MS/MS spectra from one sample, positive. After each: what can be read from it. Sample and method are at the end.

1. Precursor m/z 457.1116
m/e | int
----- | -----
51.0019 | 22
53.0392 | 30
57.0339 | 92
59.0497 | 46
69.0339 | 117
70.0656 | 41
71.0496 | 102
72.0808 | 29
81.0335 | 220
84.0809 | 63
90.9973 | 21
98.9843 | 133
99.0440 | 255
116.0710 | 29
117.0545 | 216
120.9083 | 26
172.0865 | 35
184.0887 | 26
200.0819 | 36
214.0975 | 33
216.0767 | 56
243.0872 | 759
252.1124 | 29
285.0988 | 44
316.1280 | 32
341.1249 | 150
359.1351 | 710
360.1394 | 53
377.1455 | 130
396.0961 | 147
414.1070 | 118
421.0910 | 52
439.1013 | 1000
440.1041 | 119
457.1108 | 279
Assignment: [M+H]+, C17H21N4O9P, Cc1cc2nc3c(=O)[nH]c(=O)nc-3n(CC(O)C(O)C(O)COP(=O)(O)O)c2cc1C, flavin mononucleotide [level 2]. Retention time: 134 s.

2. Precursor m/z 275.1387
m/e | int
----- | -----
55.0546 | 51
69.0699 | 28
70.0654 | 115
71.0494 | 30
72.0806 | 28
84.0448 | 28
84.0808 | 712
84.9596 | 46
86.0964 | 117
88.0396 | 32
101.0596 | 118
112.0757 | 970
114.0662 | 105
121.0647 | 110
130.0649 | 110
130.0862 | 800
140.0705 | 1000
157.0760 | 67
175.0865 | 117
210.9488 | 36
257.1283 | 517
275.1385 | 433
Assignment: Likely formula C15H18N2O3 ([M+H]+, ion C15H19N2O3+). Retention time: 149 s.
Candidates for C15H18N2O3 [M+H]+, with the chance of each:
  O=C(O)CCCCNCC(=O)c1c[nH]c2ccccc12 (in silico) 0.10
  none of these 0.90

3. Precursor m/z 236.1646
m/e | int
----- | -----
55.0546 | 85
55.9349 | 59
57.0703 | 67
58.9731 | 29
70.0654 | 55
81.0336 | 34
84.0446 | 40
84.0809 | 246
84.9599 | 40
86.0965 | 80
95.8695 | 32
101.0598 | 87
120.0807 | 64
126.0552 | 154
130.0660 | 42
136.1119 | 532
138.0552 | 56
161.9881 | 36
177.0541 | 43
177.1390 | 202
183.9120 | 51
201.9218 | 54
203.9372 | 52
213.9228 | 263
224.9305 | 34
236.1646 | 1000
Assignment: Peaks explained: 136.1119 C9H14N+, 84.0809 C5H10N+. The ion is C14H22NO2+. Retention time: 149 s.

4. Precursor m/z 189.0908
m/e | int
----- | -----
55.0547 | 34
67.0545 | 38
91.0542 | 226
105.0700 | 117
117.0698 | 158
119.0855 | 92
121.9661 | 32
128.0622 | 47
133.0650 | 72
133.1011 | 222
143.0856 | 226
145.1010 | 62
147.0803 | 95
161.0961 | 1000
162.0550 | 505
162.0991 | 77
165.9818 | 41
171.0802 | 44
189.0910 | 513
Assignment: The ion is C12H13O2+. Retention time: 164 s.
Candidates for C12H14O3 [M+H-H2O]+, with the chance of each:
  7-(5-oxocyclopenten-1-yl)hept-5-ynoic acid, O=C(O)CCCC#CCC1=CCCC1=O 0.07
  9-butylidene-8,10-dioxatricyclo[4.3.1.01,6]dec-4-en-7-one, CCCC=C1OC(=O)C23C=CCCC12O3 0.03
  none of these 0.90

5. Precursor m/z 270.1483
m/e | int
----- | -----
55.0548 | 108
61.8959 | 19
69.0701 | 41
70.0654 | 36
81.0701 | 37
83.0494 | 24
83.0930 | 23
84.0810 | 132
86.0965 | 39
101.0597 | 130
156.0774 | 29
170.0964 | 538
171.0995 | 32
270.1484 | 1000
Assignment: Fragments: 170.0964 C12H12N+, 101.0597 C5H9O2+, 84.0810 C5H10N+. Likely formula C17H20NO2 ([M]+, ion C17H20NO2+). Retention time: 171 s.
Candidates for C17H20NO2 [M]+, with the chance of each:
  O=C(O)CCCC[n+]1ccc(Cc2ccccc2)cc1 (in silico) 0.09
  O=C(O)CCCC[n+]1cccc(Cc2ccccc2)c1 (in silico) 0.08
  none of these 0.83

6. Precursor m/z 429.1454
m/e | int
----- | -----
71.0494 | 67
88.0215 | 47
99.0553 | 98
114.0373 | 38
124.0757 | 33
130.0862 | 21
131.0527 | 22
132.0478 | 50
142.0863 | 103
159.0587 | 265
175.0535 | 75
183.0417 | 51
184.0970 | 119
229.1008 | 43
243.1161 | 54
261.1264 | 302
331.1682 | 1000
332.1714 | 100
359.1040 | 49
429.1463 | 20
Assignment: Assigned ions: 331.1682 C15H27N2O4S+, 261.1264 C11H21N2O3S+, 184.0970 C9H14NO3+, 159.0587 C6H11N2OS+, 142.0863 C7H12NO2+, 99.0553 C4H7N2O+. Likely formula C15H29N2O8PS ([M+H]+, ion C15H30N2O8PS+). Retention time: 172 s.
Candidates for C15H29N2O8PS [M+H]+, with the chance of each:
  butanoyl-4'-phosphopantetheine, CCCC(=O)SCCNC(=O)CCNC(=O)C(O)C(C)(C)COP(=O)(O)O 0.48
  none of these 0.52

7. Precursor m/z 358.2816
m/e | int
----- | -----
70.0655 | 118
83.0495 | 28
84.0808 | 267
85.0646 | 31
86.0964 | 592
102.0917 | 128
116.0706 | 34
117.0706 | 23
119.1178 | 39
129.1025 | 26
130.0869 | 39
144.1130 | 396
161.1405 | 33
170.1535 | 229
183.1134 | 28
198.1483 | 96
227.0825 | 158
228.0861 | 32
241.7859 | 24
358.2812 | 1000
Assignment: Fragment formulas: 170.1535 C10H20NO+, 144.1130 C6H14N3O+, 86.0964 C5H12N+, 84.0808 C5H10N+. Likely formula C17H35N5O3 ([M+H]+, ion C17H36N5O3+). Likely class: Carboxylic acids and derivatives. Retention time: 176 s.
Candidates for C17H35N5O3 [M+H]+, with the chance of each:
  CC(C)CC(=O)NC(CC(C)C)C(=O)NC(CO)CCCNC(=N)N (in silico) 0.13
  CCC(C)C(NC(=O)CC(C)C)C(=O)NC(CO)CCCNC(=N)N (in silico) 0.03
  none of these 0.84

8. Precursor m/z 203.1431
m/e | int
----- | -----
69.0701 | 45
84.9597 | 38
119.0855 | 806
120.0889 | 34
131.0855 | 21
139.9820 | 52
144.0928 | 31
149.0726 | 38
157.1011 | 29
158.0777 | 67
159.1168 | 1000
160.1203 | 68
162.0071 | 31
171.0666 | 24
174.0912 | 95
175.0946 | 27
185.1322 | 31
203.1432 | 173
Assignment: The ion is C14H19O+. Retention time: 179 s.

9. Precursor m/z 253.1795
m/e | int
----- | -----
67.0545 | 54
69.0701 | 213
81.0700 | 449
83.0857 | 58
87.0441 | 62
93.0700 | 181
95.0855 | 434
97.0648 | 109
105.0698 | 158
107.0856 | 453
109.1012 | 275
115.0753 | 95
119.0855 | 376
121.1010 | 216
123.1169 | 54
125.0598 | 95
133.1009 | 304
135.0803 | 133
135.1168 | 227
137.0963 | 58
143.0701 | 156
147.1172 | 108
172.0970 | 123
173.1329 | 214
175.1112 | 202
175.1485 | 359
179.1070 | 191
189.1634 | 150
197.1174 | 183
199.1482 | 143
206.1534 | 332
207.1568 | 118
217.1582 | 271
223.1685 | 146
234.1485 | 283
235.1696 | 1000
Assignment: Main product ions: 235.1696 C15H23O2+, 175.1485 C13H19+, 119.0855 C9H11+, 107.0856 C8H11+, 95.0855 C7H11+, 81.0700 C6H9+. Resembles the [M+H-H2O]+ spectrum of 5-hydroxyculmorin (CC1(C)C(O)CCC2(C)C3C(O)CC2(C)C(O)C31, m/z 237.1849); the precursor differs by +O. Ion formula C15H25O3+. The scaffold is a hypothesis. Retention time: 183 s.

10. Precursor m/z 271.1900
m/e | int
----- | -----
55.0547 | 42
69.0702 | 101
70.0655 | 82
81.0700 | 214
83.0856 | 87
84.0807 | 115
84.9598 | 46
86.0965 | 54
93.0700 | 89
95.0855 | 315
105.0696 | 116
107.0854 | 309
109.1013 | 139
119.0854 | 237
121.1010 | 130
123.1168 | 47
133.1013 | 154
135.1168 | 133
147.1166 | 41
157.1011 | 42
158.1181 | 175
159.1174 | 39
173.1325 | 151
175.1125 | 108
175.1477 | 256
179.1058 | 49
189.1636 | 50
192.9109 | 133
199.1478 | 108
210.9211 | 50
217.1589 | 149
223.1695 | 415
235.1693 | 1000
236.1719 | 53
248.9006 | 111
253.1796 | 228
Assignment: Level 4: C15H26O4 | [M+H]+. Retention time: 184 s.

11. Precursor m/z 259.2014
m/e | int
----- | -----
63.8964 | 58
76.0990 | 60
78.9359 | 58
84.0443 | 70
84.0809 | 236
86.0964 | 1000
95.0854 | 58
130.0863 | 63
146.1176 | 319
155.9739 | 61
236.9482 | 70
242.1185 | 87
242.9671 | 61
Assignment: Likely formula C13H26N2O3 ([M+H]+, ion C13H27N2O3+). Likely class: Carboxylic acids and derivatives. Retention time: 185 s.
Candidates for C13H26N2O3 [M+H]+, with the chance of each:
  Leu-leu-ome, COC(=O)C(CC(C)C)NC(=O)C(N)CC(C)C 0.10
  none of these 0.90

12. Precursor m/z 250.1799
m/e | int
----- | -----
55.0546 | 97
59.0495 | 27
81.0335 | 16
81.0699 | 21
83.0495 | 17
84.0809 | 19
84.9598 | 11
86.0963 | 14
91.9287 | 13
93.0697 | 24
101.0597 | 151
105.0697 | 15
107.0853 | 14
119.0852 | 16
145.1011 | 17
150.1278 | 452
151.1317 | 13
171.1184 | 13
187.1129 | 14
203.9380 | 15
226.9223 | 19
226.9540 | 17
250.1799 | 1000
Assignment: The ion is C15H24NO2+. Retention time: 185 s.

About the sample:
Organism: Mus musculus
Instrument: Q Exactive
Study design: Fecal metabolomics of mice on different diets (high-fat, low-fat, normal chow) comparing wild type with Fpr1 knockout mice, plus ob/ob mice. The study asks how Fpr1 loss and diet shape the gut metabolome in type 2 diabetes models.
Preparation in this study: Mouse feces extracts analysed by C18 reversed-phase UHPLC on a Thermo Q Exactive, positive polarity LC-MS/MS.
This injection: genotype: wild type; material: feces; medium: normal chow diet
Dataset: SEED - Fpr1
MassIVE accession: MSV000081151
